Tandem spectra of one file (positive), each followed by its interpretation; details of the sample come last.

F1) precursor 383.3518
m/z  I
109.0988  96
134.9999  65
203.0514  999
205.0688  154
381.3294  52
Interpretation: Unassigned. Elutes at 8.7 min.

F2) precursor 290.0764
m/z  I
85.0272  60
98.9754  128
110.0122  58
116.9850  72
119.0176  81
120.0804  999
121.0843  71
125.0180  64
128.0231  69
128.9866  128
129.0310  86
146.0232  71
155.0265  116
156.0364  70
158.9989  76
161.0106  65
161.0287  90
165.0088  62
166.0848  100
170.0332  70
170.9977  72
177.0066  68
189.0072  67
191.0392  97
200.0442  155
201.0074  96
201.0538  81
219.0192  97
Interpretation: Unknown. Elutes at 5.6 min.

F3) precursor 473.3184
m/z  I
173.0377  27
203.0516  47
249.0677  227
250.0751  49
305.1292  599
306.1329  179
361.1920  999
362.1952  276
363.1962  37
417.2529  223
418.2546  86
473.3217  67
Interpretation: Ion C29H46O3P+, likely [M+H]+ of C29H45O3P; structure open. Class: Benzene and substituted derivatives. Elutes at 9.3 min.
Peak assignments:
  m/z 249.0677 C13H14O3P+
  m/z 305.1292 C17H22O3P+ (C12H24 lost)
  m/z 361.1920 C21H30O3P+ (C8H16 lost)
  m/z 417.2529 C25H38O3P+ (C4H8 lost)
  m/z 473.3217 precursor
Structure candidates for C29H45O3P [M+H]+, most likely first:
  CC(C)(C)c1ccc(OP(C)(=O)Oc2ccc(C(C)(C)C)cc2C(C)(C)C)c(C(C)(C)C)c1: 0.25
  bis(2,4-ditert-butylphenyl) methyl phosphite, COP(Oc1ccc(C(C)(C)C)cc1C(C)(C)C)Oc1ccc(C(C)(C)C)cc1C(C)(C)C: 0.14
  Cc1cc(C(C)(C)C)c(OP(O)Oc2ccc(C(C)(C)C)cc2C(C)(C)C)c(C(C)(C)C)c1: 0.11
  none of these: 0.50

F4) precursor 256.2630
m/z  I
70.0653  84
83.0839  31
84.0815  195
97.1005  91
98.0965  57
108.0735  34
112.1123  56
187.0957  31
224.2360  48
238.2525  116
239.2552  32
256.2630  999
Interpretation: Ion C16H34NO+, likely [M+H]+ of C16H33NO; structure open. Elutes at 8.8 min.
Peak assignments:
  m/z 70.0653 C4H8N+ (C12H26O lost)
  m/z 84.0815 C5H10N+ (C11H24O lost)
  m/z 97.1005 C7H13+ (C9H21NO lost)
  m/z 98.0965 C6H12N+ (C10H22O lost)
  m/z 112.1123 C7H14N+ (C9H20O lost)
  m/z 224.2360 C15H30N+ (CH4O lost)
  m/z 238.2525 C16H32N+ (H2O lost)
  m/z 256.2630 precursor

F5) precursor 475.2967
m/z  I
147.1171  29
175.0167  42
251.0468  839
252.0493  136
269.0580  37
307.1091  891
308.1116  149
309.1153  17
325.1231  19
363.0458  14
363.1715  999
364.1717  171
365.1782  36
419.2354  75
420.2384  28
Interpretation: Ion C28H44O4P+, likely [M+H]+ of C28H43O4P; structure open. Class: Organic phosphoric acids and derivatives. Elutes at 8.0 min.
Peak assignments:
  m/z 251.0468 C12H12O4P+
  m/z 307.1091 C16H20O4P+ (C12H24 lost)
  m/z 363.1715 C20H28O4P+ (C8H16 lost)
  m/z 419.2354 C24H36O4P+ (C4H8 lost)
Structure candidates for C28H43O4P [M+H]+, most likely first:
  bis(2,4-ditert-butylphenyl) hydrogen phosphate, CC(C)(C)c1ccc(OP(=O)(O)Oc2ccc(C(C)(C)C)cc2C(C)(C)C)c(C(C)(C)C)c1: 0.30
  bis(2,6-ditert-butylphenyl) hydrogen phosphate, CC(C)(C)c1cccc(C(C)(C)C)c1OP(=O)(O)Oc1c(C(C)(C)C)cccc1C(C)(C)C: 0.07
  CC(C)(C)CC(C)(C)c1ccc(OP(=O)(O)Oc2ccc(C(C)(C)CC(C)(C)C)cc2)cc1: 0.04
  bis(3,5-ditert-butylphenyl) hydrogen phosphate, CC(C)(C)c1cc(OP(=O)(O)Oc2cc(C(C)(C)C)cc(C(C)(C)C)c2)cc(C(C)(C)C)c1: 0.03
  none of these: 0.56

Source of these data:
Species: Malus domestica
MS platform: maXis
Run details: strain: Fuji; extract: ethanol-water (9:1); material: apple cider; method: maXis Impact HD, C18, positive
Accession: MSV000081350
